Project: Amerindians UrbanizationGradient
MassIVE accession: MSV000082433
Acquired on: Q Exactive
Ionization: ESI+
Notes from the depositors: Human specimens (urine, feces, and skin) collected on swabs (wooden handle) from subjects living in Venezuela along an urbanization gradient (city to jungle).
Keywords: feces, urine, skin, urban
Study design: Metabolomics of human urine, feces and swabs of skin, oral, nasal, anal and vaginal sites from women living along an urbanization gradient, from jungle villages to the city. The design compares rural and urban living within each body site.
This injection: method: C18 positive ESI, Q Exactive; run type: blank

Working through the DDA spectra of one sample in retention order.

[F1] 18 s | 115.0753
55.0184 37, 55.0548 315 = C4H7+ (loss of C2H4O2), 59.0496 42 = C3H7O+ (loss of C3H4O), 67.0546 31, 69.0338 97 = C4H5O+ (loss of C2H6O), 69.0703 999 = C5H9+ (loss of CH2O2), 70.0735 26, 73.0288 41 = C3H5O2+ (loss of C3H6), 73.0400 21, 73.0650 183 = C4H9O+ (loss of C2H2O), 74.0967 43, 79.0546 29, 86.0599 25, 87.0441 85 = C4H7O2+ (loss of C2H4), 97.0285 26, 97.0648 291 = C6H9O+ (loss of H2O), 97.1014 36, 115.0753 115 = C6H11O2+ precursor
Interpretation: Ion C6H11O2+, likely [M+H]+ of C6H10O2; structure open. Class: Lactones. Confidence 0.99.

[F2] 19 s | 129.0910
55.0184 34, 55.0548 511 = C4H7+ (loss of C3H6O2), 57.0706 38, 59.0498 33, 68.9974 25, 69.0703 999 = C5H9+ (loss of C2H4O2), 70.0734 35, 71.0494 46 = C4H7O+ (loss of C3H6O), 73.0287 38, 83.0494 310 = C5H7O+ (loss of C2H6O), 83.0858 462 = C6H11+ (loss of CH2O2), 84.0446 87, 87.0444 38, 93.0698 55 = C7H9+ (loss of 2 H2O), 99.0447 28, 101.0600 33, 111.0803 166 = C7H11O+ (loss of H2O), 129.0911 98 = C7H13O2+ precursor
Interpretation: Ion C7H13O2+, likely [M+H]+ of C7H12O2; structure open. Confidence 0.88.

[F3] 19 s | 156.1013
55.0548 438 = C4H7+ (loss of C4H7NO2), 57.0340 295 = C3H5O+ (loss of C5H9NO), 57.0705 242 = C4H9+ (loss of C4H5NO2), 67.0547 376 = C5H7+ (loss of C3H7NO2), 69.0703 637 = C5H9+ (loss of C3H5NO2), 81.0702 418 = C6H9+ (loss of C2H5NO2), 83.0857 406 = C6H11+ (loss of C2H3NO2), 93.0701 253 = C7H9+ (loss of CH5NO2), 95.0493 242 = C6H7O+ (loss of C2H7NO), 95.0856 704 = C7H11+ (loss of CH3NO2), 97.0649 584 = C6H9O+ (loss of C2H5NO), 109.0650 249 = C7H9O+ (loss of CH5NO), 109.1014 137, 110.0601 223 = C6H8NO+ (loss of C2H6O), 111.0805 245 = C7H11O+ (loss of CH3NO), 138.0914 208 = C8H12NO+ (loss of H2O), 139.0755 320 = C8H11O2+ (loss of NH3), 156.1021 999 = C8H14NO2+ precursor
Interpretation: The ion is C8H14NO2+. Confidence 0.99.

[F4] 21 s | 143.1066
55.0547 514 = C4H7+ (loss of C4H8O2), 57.0705 169 = C4H9+ (loss of C4H6O2), 69.0339 73 = C4H5O+ (loss of C4H10O), 69.0703 999 = C5H9+ (loss of C3H6O2), 71.0494 246 = C4H7O+ (loss of C4H8O), 71.0859 138 = C5H11+ (loss of C3H4O2), 79.0544 58 = C6H7+ (loss of C2H8O2), 83.0493 123 = C5H7O+ (loss of C3H8O), 83.0857 944 = C6H11+ (loss of C2H4O2), 85.0648 161 = C5H9O+ (loss of C3H6O), 97.0648 343 = C6H9O+ (loss of C2H6O), 97.1012 405 = C7H13+ (loss of CH2O2), 98.0710 139, 107.0856 167 = C8H11+ (loss of 2 H2O), 114.0915 76, 125.0597 57, 125.0962 306 = C8H13O+ (loss of H2O), 143.1069 160 = C8H15O2+ precursor
Interpretation: Ion C8H15O2+, likely [M+H]+ of C8H14O2; structure open. Confidence 0.81.
Possible structures for C8H14O2 [M+H]+ (probability): CCCC1CCCC(=O)O1, p=0.10 | not listed, p=0.90

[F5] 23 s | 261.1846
57.0704 338 = C4H9+, 68.9547 27, 71.0861 37 = C5H11+ (loss of C12H14O2), 81.0701 49 = C6H9+ (loss of C11H16O2), 95.0852 43 = C7H11+ (loss of C10H14O2), 107.0857 35 = C8H11+ (loss of C9H14O2), 109.1016 55 = C8H13+ (loss of C9H12O2), 123.1167 37 = C9H15+ (loss of C8H10O2), 135.1164 46 = C10H15+ (loss of C7H10O2), 137.1332 35 = C10H17+ (loss of C7H8O2), 149.0235 42, 177.2049 34, 205.1220 119 = C13H17O2+ (loss of C4H8), 261.1847 999 = C17H25O2+ precursor
Interpretation: The ion is C17H25O2+. Confidence 0.99.
Possible structures for C17H24O2 [M+H]+ (probability): 1-(3,5-ditert-butyl-4-hydroxyphenyl)prop-2-en-1-one, C=CC(=O)c1cc(C(C)(C)C)c(O)c(C(C)(C)C)c1, p=0.08 | 6,8-ditert-butyl-3,4-dihydrochromen-2-one, CC(C)(C)c1cc2c(c(C(C)(C)C)c1)OC(=O)CC2, p=0.03 | CC(=O)c1cc(C(C)(C)C)c(C=O)c(C(C)(C)C)c1 (in silico), p=0.03 | not listed, p=0.86

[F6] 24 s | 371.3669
57.0704 154 = C4H9+, 67.0546 153 = C5H7+, 69.0702 232 = C5H9+, 81.0701 681 = C6H9+, 83.0857 314 = C6H11+, 95.0856 999 = C7H11+, 97.1012 274 = C7H13+, 107.0854 178 = C8H11+, 109.1013 800 = C8H13+, 121.1012 360, 123.1170 472 = C9H15+, 135.1170 590 = C10H15+, 137.1325 190 = C10H17+, 149.1326 507 = C11H17+, 151.1484 173 = C11H19+, 163.1479 413 = C12H19+, 177.1640 157 = C13H21+ (loss of C14H26), 371.3673 514 = C27H47+ precursor
Interpretation: The ion is C27H47+. Confidence 1.00.

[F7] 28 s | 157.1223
55.0547 717 = C4H7+ (loss of C5H10O2), 57.0340 75 = C3H5O+ (loss of C6H12O), 57.0704 217 = C4H9+ (loss of C5H8O2), 69.0702 999 = C5H9+ (loss of C4H8O2), 79.0543 101 = C6H7+ (loss of C3H10O2), 81.0700 226 = C6H9+ (loss of C3H8O2), 83.0492 245 = C5H7O+ (loss of C4H10O), 83.0857 957 = C6H11+ (loss of C3H6O2), 93.0700 316 = C7H9+ (loss of C2H8O2), 95.0856 268 = C7H11+ (loss of C2H6O2), 97.0286 100, 97.0650 618 = C6H9O+ (loss of C3H8O), 97.1014 481 = C7H13+ (loss of C2H4O2), 111.0810 384 = C7H11O+ (loss of C2H6O), 121.1014 103, 139.0753 263, 139.1118 103 = C9H15O+ (loss of H2O), 157.1222 109 = C9H17O2+ precursor
Interpretation: Ion C9H17O2+, likely [M+H]+ of C9H16O2; structure open. Class: Lactones. Confidence 0.97.
Possible structures for C9H16O2 [M+H]+ (probability): Hept-trans-2-en-1-yl acetate, CCCCC=CCOC(C)=O, p=0.07 | hex-2-en-1-yl propanoate, CCCC=CCOC(=O)CC, p=0.06 | Delta-nonalactone, CCCCC1CCCC(=O)O1, p=0.04 | Allyl hexanoate, C=CCOC(=O)CCCCC, p=0.03 | not listed, p=0.80

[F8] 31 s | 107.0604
53.0392 31, 66.0343 577 = C4H4N+ (loss of C2H3N), 67.0295 999 = C3H3N2+ (loss of C3H4), 79.0545 488, 80.0498 42 = C5H6N+ (loss of HCN), 91.0292 31, 91.0545 26, 95.0492 54, 107.0602 116 = C6H7N2+ precursor
Interpretation: The ion is C6H7N2+. Confidence 1.00.

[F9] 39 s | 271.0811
84.0809 37, 101.0233 46 = C4H5O3+ (loss of C8H10O4), 123.0441 35, 127.0390 999 = C6H7O3+ (loss of C6H8O4), 128.1070 39, 151.0391 54 = C8H7O3+ (loss of C4H8O4), 153.0547 42 = C8H9O3+ (loss of C4H6O4), 165.0547 145 = C9H9O3+ (loss of C3H6O4), 169.0496 30, 179.0700 68 = C10H11O3+ (loss of C2H4O4), 183.0652 87 = C9H11O4+ (loss of C3H4O3), 193.0495 68 = C10H9O4+ (loss of C2H6O3), 207.0653 82 = C11H11O4+ (loss of CH2O2 + H2O), 211.0600 28, 225.0758 94 = C11H13O5+ (loss of CH2O2), 235.0601 98 = C12H11O5+ (loss of 2 H2O), 253.0704 81 = C12H13O6+ (loss of H2O), 271.0822 30 = C12H15O7+ precursor
Interpretation: The ion is C12H15O7+. Confidence 0.93.

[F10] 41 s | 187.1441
69.0702 20 = C5H9+ (loss of C4H10N2O2), 72.0447 68 = C3H6NO+ (loss of C6H13NO), 86.0965 691 = C5H12N+ (loss of C4H7NO2), 128.1070 815 = C7H14NO+ (*CCCCCNC(C)=O), 129.1105 24, 145.1336 999 = C7H17N2O+ (loss of C2H2O), 146.1372 29, 169.1335 31 = C9H17N2O+ (loss of H2O), 170.1539 29, 187.1441 237 = C9H19N2O2+ precursor
Interpretation: [M+H]+ of N-(5-acetamidopentyl)acetamide (C9H18N2O2); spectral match. CC(=O)NCCCCCNC(C)=O. Class: Organic acids and derivatives / Carboxylic acids and derivatives.

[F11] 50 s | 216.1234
70.0655 517 = C4H8N+ (loss of C6H10O4), 72.0811 185 = C4H10N+ (loss of C6H8O4), 84.0809 184 = C5H10N+ (loss of C5H8O4), 86.0966 282 = C5H12N+ (loss of C5H6O4), 96.0444 290 = C5H6NO+ (loss of C5H12O3), 114.0374 327, 114.0550 394 = C5H8NO2+ (loss of C5H10O2), 121.0648 999 = C8H9O+ (loss of C2H9NO3), 125.0962 309 = C8H13O+ (loss of C2H5NO3), 130.0500 172 = C5H8NO3+ (loss of C5H10O), 138.0913 184 = C8H12NO+ (loss of C2H6O3), 142.0500 476 = C6H8NO3+ (loss of C4H10O), 152.1071 745 = C9H14NO+ (loss of CH2O2 + H2O), 170.1177 699 = C9H16NO2+ (loss of CH2O2), 170.1539 373, 198.0762 519, 198.1124 904 = C10H16NO3+ (loss of H2O), 216.1229 332 = C10H18NO4+ precursor
Interpretation: Ion C10H18NO4+, likely [M+H]+ of C10H17NO4; structure open. Confidence 0.95.

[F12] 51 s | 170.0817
79.0545 70 = C6H7+ (loss of C2H5NO3), 81.0701 107 = C6H9+ (loss of C2H3NO3), 88.0757 58 = C4H10NO+ (loss of C4H2O2), 96.0808 138 = C6H10N+ (loss of C2H2O3), 97.0649 71 = C6H9O+ (loss of C2H3NO2), 109.0649 116 = C7H9O+ (loss of CH3NO2), 110.0602 754 = C6H8NO+ (loss of C2H4O2), 111.0442 66 = C6H7O2+ (loss of C2H5NO), 111.0805 91 = C7H11O+ (loss of CHNO2), 123.0442 177 = C7H7O2+ (loss of CH5NO), 123.0805 79, 124.0758 919 = C7H10NO+ (loss of CH2O2), 125.0598 79 = C7H9O2+ (loss of CH3NO), 134.0601 62 = C8H8NO+ (loss of 2 H2O), 141.0548 68 = C7H9O3+ (loss of CH3N), 141.0912 85, 152.0707 619 = C8H10NO2+ (loss of H2O), 170.0813 999 = C8H12NO3+ precursor
Interpretation: The ion is C8H12NO3+. Confidence 1.00.

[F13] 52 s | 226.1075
55.0548 129 = C4H7+ (loss of C7H9NO4), 59.0496 20, 83.0493 73 = C5H7O+ (loss of C6H9NO3), 101.0598 265 = C5H9O2+ (loss of C6H7NO2), 126.0550 579 = C6H8NO2+ (loss of C5H8O2), 127.0585 14, 133.0318 40, 162.0552 35 = C9H8NO2+ (loss of C2H8O2), 208.0968 16, 226.1077 999 = C11H16NO4+ precursor
Interpretation: Ion C11H16NO4+, likely [M+H]+ of C11H15NO4; structure open. Confidence 0.95.
Possible structures for C11H15NO4 [M+H]+ (probability): 5-(3-hydroxy-2-methyl-4-oxo-1-pyridinyl)pentanoic acid, Cc1c(O)c(=O)ccn1CCCCC(=O)O, p=0.17 | Cc1cc(O)cc(=O)n1CCCCC(=O)O (in silico), p=0.06 | not listed, p=0.77

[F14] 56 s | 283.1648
55.0548 42 = C4H7+, 59.0496 7, 70.0656 6, 83.0495 23 = C5H7O+, 83.0606 138 = C4H7N2+, 84.0809 24 = C5H10N+ (loss of C9H13NO4), 101.0598 76 = C5H9O2+ (loss of C9H14N2O2), 130.0864 13 = C6H12NO2+ (loss of C8H11NO2), 165.1020 6, 166.0323 13, 183.1130 208 = C9H15N2O2+ (loss of C5H8O2), 184.0427 6, 265.1221 5, 265.1529 5, 266.0835 8, 283.1649 999 = C14H23N2O4+ precursor
Interpretation: Ion formula probably C14H23N2O4+. Confidence 0.62.
Possible structures for C14H23N2O4 [M]+ (probability): Cc1n(CCCCC(=O)O)cc[n+]1CCCCC(=O)O (in silico), p=0.16 | not listed, p=0.84

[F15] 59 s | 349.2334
70.0656 58 = C4H8N+, 84.0810 889 = C5H10N+, 86.0966 184 = C5H12N+, 151.0756 56 = C9H11O2+ (loss of C7H22N2O4), 164.1072 140 = C10H14NO+ (loss of C6H19NO5), 168.1384 250 = C10H18NO+ (loss of C6H15NO5), 170.1540 89 = C10H20NO+ (loss of C6H13NO5), 176.1070 99 = C11H14NO+ (loss of C5H19NO5), 187.1805 101 = C10H23N2O+ (loss of C6H10O5), 189.0871 57 = C7H13N2O4+ (loss of C9H20O2), 194.1172 59, 265.1909 999 = C15H25N2O2+ (loss of CH8O4), 266.1946 73, 277.1908 66 = C16H25N2O2+ (loss of H8O4), 295.2010 231 = C16H27N2O3+ (loss of 3 H2O), 313.2119 99 = C16H29N2O4+ (loss of 2 H2O), 331.2224 182 = C16H31N2O5+ (loss of H2O), 349.2337 168 = C16H33N2O6+ precursor
Interpretation: Ion C16H33N2O6+, likely [M+H]+ of C16H32N2O6; structure open. Class: Organooxygen compounds. Confidence 0.83.

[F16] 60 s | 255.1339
84.0810 596 = C5H10N+ (loss of C7H9NO4), 130.0864 217 = C6H12NO2+ (loss of C6H7NO2), 134.0965 999 = C9H12N+ (loss of C3H7NO4), 137.0599 122 = C8H9O2+ (loss of C4H10N2O2), 146.0966 169 = C10H12N+ (loss of C2H7NO4), 148.1121 141 = C10H14N+ (loss of C2H5NO4), 150.0915 551 = C9H12NO+ (loss of C3H7NO3), 160.0759 68 = C10H10NO+ (loss of C2H9NO3), 162.0916 74 = C10H12NO+ (loss of C2H7NO3), 167.1181 83 = C9H15N2O+ (loss of C3H4O3), 174.0916 121 = C11H12NO+ (loss of CH7NO3), 175.1232 80 = C11H15N2+ (loss of CH4O4), 191.1180 237 = C11H15N2O+ (loss of CH2O2 + H2O), 192.1020 452 = C11H14NO2+ (loss of CH5NO2), 197.1286 274 = C10H17N2O2+ (loss of C2H2O2), 209.1286 400 = C11H17N2O2+ (loss of CH2O2), 213.1235 450 = C10H17N2O3+ (loss of C2H2O), 255.1342 626 = C12H19N2O4+ precursor
Interpretation: Ion C12H19N2O4+, likely [M+H]+ of C12H18N2O4; structure open. Confidence 0.95.
Possible structures for C12H18N2O4 [M+H]+ (probability): pyrraline, NC(CCCCn1c(C=O)ccc1CO)C(=O)O, p=0.09 | NC(CCCCn1cccc1C(=O)CO)C(=O)O (in silico), p=0.05 | not listed, p=0.86

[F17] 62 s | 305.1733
55.0553 57 = C4H7+, 82.0654 54 = C5H8N+, 84.0810 93 = C5H10N+, 86.0966 120 = C5H12N+, 100.0758 999 = C5H10NO+, 101.0598 97 = C5H9O2+, 116.0707 139 = C5H10NO2+ (loss of C8H15NO4), 118.0863 181 = C5H12NO2+ (loss of C8H13NO4), 128.0706 49 = C6H10NO2+ (loss of C7H15NO4), 129.1023 69 = C6H13N2O+ (loss of C7H12O5), 130.0863 45 = C6H12NO2+ (loss of C7H13NO4), 132.1020 132 = C6H14NO2+ (loss of C7H11NO4), 146.0813 757 = C6H12NO3+ (loss of C7H13NO3), 158.1176 44 = C8H16NO2+ (loss of C5H9NO4), 187.0867 181 = C11H11N2O+ (loss of C2H14O5), 241.1548 45 = C12H21N2O3+ (loss of CH2O2 + H2O), 259.1652 308 = C12H23N2O4+ (loss of CH2O2), 287.1601 72 = C13H23N2O5+ (loss of H2O)
Interpretation: Ion C13H25N2O6+, likely [M+H]+ of C13H24N2O6; structure open. Class: Carboxylic acids and derivatives. Confidence 0.97.
Possible structures for C13H24N2O6 [M+H]+ (probability): CCC(C)C(NC(=O)C(NC(C)C(=O)O)C(C)O)C(=O)O (in silico), p=0.05 | CCC(C)C(NC(=O)C(C)NC(C(=O)O)C(C)O)C(=O)O (in silico), p=0.05 | not listed, p=0.90

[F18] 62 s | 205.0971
118.0651 77 = C8H8N+ (loss of C3H5NO2), 132.0808 42 = C9H10N+ (loss of C2H3NO2), 144.0809 129 = C10H10N+ (loss of CH3NO2), 146.0601 764 = C9H8NO+ (loss of C2H5NO), 147.0636 21, 159.0919 89 = C10H11N2+ (loss of CH2O2), 170.0601 41 = C11H8NO+ (loss of H2O + NH3), 188.0707 999 = C11H10NO2+ (loss of NH3), 189.0741 39
Interpretation: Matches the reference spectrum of Tryptophan. Formula C11H12N2O2, ion [M+H]+, structure NC(Cc1c[nH]c2ccccc12)C(=O)O. Alternative with the same formula: O=C(O)CNCc1c[nH]c2ccccc12.

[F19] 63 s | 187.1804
57.0704 69 = C4H9+ (loss of C6H14N2O), 69.0702 21, 85.0650 83 = C5H9O+ (loss of C5H14N2), 86.0966 999 = C5H12N+ (loss of C5H11NO), 87.0999 23, 103.1231 102 = C5H15N2+ (loss of C5H8O), 114.0915 56 = C6H12NO+ (loss of C4H11N), 146.0602 20, 170.1541 406 = C10H20NO+ (loss of NH3), 171.1575 24, 187.1806 584 = C10H23N2O+ precursor
Interpretation: The ion is C10H23N2O+. Confidence 1.00.

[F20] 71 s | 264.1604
55.0548 104 = C4H7+, 59.0497 14, 70.0655 17, 72.0812 26 = C4H10N+ (loss of C11H12O3), 83.0494 49 = C5H7O+ (loss of C10H15NO2), 84.0810 52 = C5H10N+ (loss of C10H12O3), 86.0966 195 = C5H12N+ (loss of C10H10O3), 87.0999 18, 101.0599 179 = C5H9O2+ (loss of C10H13NO), 106.0652 14, 120.0810 13, 121.0888 37, 150.0582 17, 162.0917 15, 163.0874 13, 164.1073 500 = C10H14NO+ (loss of C5H8O2), 206.1173 22 = C12H16NO2+ (loss of C3H6O), 264.1598 999 = C15H22NO3+ precursor
Interpretation: The ion is C15H22NO3+. Confidence 1.00.

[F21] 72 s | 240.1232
55.0548 119 = C4H7+ (loss of C8H11NO4), 56.9653 18, 59.0498 22 = C3H7O+ (loss of C9H11NO3), 70.0655 25 = C4H8N+ (loss of C8H10O4), 83.0494 62 = C5H7O+ (loss of C7H11NO3), 84.0810 43 = C5H10N+ (loss of C7H8O4), 86.0967 16, 101.0599 189 = C5H9O2+ (loss of C7H9NO2), 125.0474 27, 140.0708 488 = C7H10NO2+ (loss of C5H8O2), 176.1071 34 = C11H14NO+ (loss of CH2O2 + H2O), 176.9895 25, 195.0000 107, 213.0104 28, 221.1291 106, 222.1112 37 = C12H16NO3+ (loss of H2O), 222.1329 20, 240.1232 999 = C12H18NO4+ precursor
Interpretation: The ion is C12H18NO4+. Confidence 0.99.
Possible structures for C12H17NO4 [M+H]+ (probability): CCc1c(O)c(=O)ccn1CCCCC(=O)O (in silico), p=0.17 | not listed, p=0.83

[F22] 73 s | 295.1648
55.0549 202 = C4H7+, 59.0497 34 = C3H7O+, 83.0494 111 = C5H7O+, 84.0446 15, 84.0810 26 = C5H10N+, 86.0966 90 = C5H12N+, 101.0599 414 = C5H9O2+ (loss of C10H14N2O2), 120.0809 38 = C8H10N+ (loss of C7H13NO4), 149.1076 165 = C9H13N2+ (loss of C6H10O4), 156.1024 20 = C8H14NO2+ (loss of C7H9NO2), 162.0917 41 = C10H12NO+ (loss of C5H11NO3), 166.0864 21 = C9H12NO2+ (loss of C6H11NO2), 177.1026 347 = C10H13N2O+ (loss of C5H10O3), 195.1131 239 = C10H15N2O2+ (loss of C5H8O2), 231.1130 12, 265.1184 23 = C13H17N2O4+ (loss of C2H6), 277.1190 14, 295.1651 999 = C15H23N2O4+ precursor
Interpretation: The ion is C15H23N2O4+. Confidence 0.95.

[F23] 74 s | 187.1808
57.0704 74 = C4H9+ (loss of C6H14N2O), 69.0703 22, 85.0650 86 = C5H9O+ (loss of C5H14N2), 86.0967 999 = C5H12N+ (loss of C5H11NO), 87.0999 25, 101.0600 27, 103.1231 92 = C5H15N2+ (loss of C5H8O), 114.0916 61 = C6H12NO+ (loss of C4H11N), 123.0807 20, 146.0602 64, 170.1542 429 = C10H20NO+ (loss of NH3), 171.1579 24, 187.1807 603 = C10H23N2O+ precursor
Interpretation: The ion is C10H23N2O+. Confidence 1.00.

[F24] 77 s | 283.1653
55.0548 37 = C4H7+, 59.0497 6, 70.0655 7, 83.0497 16 = C5H7O+, 83.0606 124 = C4H7N2+, 84.0810 15 = C5H10N+ (loss of C9H13NO4), 101.0599 62 = C5H9O2+ (loss of C9H14N2O2), 116.0707 5, 137.1077 5, 140.0707 5, 163.0392 12, 183.1131 197 = C9H15N2O2+ (loss of C5H8O2), 184.1170 5, 193.1702 17 = C12H21N2+ (loss of C2H2O4), 265.1555 10 = C14H21N2O3+ (loss of H2O), 283.1655 999 = C14H23N2O4+ precursor
Interpretation: Ion formula probably C14H23N2O4+. Confidence 0.62.
Possible structures for C14H23N2O4 [M]+ (probability): Cc1n(CCCCC(=O)O)cc[n+]1CCCCC(=O)O (in silico), p=0.16 | not listed, p=0.84

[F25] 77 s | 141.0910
55.0184 81 = C3H3O+ (loss of C5H10O), 67.0547 69 = C5H7+ (loss of C3H6O2), 71.0495 31, 72.9375 60, 79.0546 35, 81.0701 211 = C6H9+ (loss of C2H4O2), 90.9477 46, 95.0493 52 = C6H7O+ (loss of C2H6O), 95.0856 228 = C7H11+ (loss of CH2O2), 97.0649 999 = C6H9O+ (loss of C2H4O), 98.0682 36, 113.0963 31, 113.9638 206, 116.9662 58, 117.9662 29, 123.0806 95 = C8H11O+ (loss of H2O), 131.9744 90, 141.0912 87 = C8H13O2+ precursor
Interpretation: The ion is C8H13O2+. Confidence 1.00.
Possible structures for C8H12O2 [M+H]+ (probability): ethenyl hex-2-enoate, C=COC(=O)C=CCCC, p=0.23 | 6-ethenoxyhex-1-en-3-one, C=COCCCC(=O)C=C, p=0.07 | CCCC=CC(=O)CC=O (in silico), p=0.05 | 5-oxooct-6-enal, CC=CC(=O)CCCC=O, p=0.04 | ethenyl 4-methylpent-2-enoate, C=COC(=O)C=CC(C)C, p=0.04 | not listed, p=0.57

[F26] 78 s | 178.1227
56.9655 12, 58.0657 179 = C3H8N+ (loss of C8H8O), 59.0735 17, 84.0807 17, 88.0218 13, 91.0543 132 = C7H7+ (loss of C4H9NO), 95.0857 18, 105.0701 17, 109.0764 14, 113.9641 17, 119.0493 482 = C8H7O+ (loss of C3H9N), 119.0857 16, 131.9739 17, 133.0647 16, 136.0759 28 = C8H10NO+ (loss of C3H6), 160.0754 12, 161.1077 14, 178.1225 999 = C11H16NO+ precursor
Interpretation: The ion is C11H16NO+. Confidence 1.00.
Possible structures for C11H16NO [M]+ (probability): (2-formylphenyl)methyl-trimethylazanium, C[N+](C)(C)Cc1ccccc1C=O, p=0.16 | trimethyl(phenacyl)azanium, C[N+](C)(C)CC(=O)c1ccccc1, p=0.09 | (3-formylphenyl)methyl-trimethylazanium, C[N+](C)(C)Cc1cccc(C=O)c1, p=0.06 | not listed, p=0.69

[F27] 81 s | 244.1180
70.0655 147 = C4H8N+ (loss of C7H10O5), 72.0812 222 = C4H10N+ (loss of C7H8O5), 84.0810 211 = C5H10N+ (loss of C6H8O5), 86.0967 242 = C5H12N+ (loss of C6H6O5), 95.0493 142 = C6H7O+ (loss of C5H11NO4), 101.0599 241 = C5H9O2+ (loss of C6H9NO3), 114.0665 178, 140.0470 237 = C7H8O3+•, 155.0705 365 = C8H11O3+ (loss of C3H7NO2), 180.1021 983 = C10H14NO2+ (loss of CH2O2 + H2O), 181.0497 245 = C9H9O4+ (loss of C2H9NO), 184.0971 206 = C9H14NO3+ (loss of C2H4O2), 198.1126 470 = C10H16NO3+ (loss of CH2O2), 203.0225 122, 207.0655 114, 221.0337 170, 226.1077 717 = C11H16NO4+ (loss of H2O), 244.1181 999 = C11H18NO5+ precursor
Interpretation: Ion C11H18NO5+, likely [M+H]+ of C11H17NO5; structure open. Confidence 0.85.
Possible structures for C11H17NO5 [M+H]+ (probability): CC(C)C(NC(=O)CC=CCC(=O)O)C(=O)O (in silico), p=0.10 | 2-(3-methylbut-2-enoylamino)hexanedioic acid, CC(C)=CC(=O)NC(CCCC(=O)O)C(=O)O, p=0.05 | 2-(cyclobutanecarbonylamino)hexanedioic acid, O=C(O)CCCC(NC(=O)C1CCC1)C(=O)O, p=0.03 | not listed, p=0.82

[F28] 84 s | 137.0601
55.0184 45 = C3H3O+ (loss of C5H6O), 56.9653 58, 67.0547 109 = C5H7+ (loss of C3H2O2), 68.9975 42 = C3HO2+ (loss of C5H8), 79.0545 167 = C6H7+ (loss of C2H2O2), 81.0339 27 = C5H5O+ (loss of C3H4O), 81.0702 622 = C6H9+ (loss of C2O2), 91.0544 293 = C7H7+ (loss of CH2O2), 93.0701 120 = C7H9+ (loss of CO2), 95.0493 74 = C6H7O+ (loss of C2H2O), 95.0857 61, 109.0650 999 = C7H9O+ (loss of CO), 109.1010 31, 110.0686 33, 114.9711 47, 119.0493 150 = C8H7O+ (loss of H2O), 128.9508 39, 137.0599 358 = C8H9O2+ precursor
Interpretation: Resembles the [M+H]+ spectrum of 4-Methylcatechol (Cc1ccc(O)c(O)c1, m/z 125.0597); the precursor differs by +C. (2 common, 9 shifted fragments) That gives C8H8O2 ([M+H]+). The scaffold is a hypothesis.

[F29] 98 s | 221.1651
69.0703 36, 86.0966 999 = C5H12N+ (loss of C8H9NO), 91.0543 216 = C7H7+ (loss of C6H14N2O), 103.1231 73 = C5H15N2+ (loss of C8H6O), 120.0809 142 = C8H10N+ (loss of C5H11NO), 136.0758 24, 148.0759 38, 204.1386 500 = C13H18NO+ (loss of NH3), 205.1421 21, 221.1652 916 = C13H21N2O+ precursor
Interpretation: Ion C13H21N2O+, likely [M+H]+ of C13H20N2O; structure open. Class: Benzene and substituted derivatives. Confidence 0.99.
Possible structures for C13H20N2O [M+H]+ (probability): N-(5-aminopentyl)-2-phenylacetamide, NCCCCCNC(=O)Cc1ccccc1 (in silico), p=0.23 | not listed, p=0.77
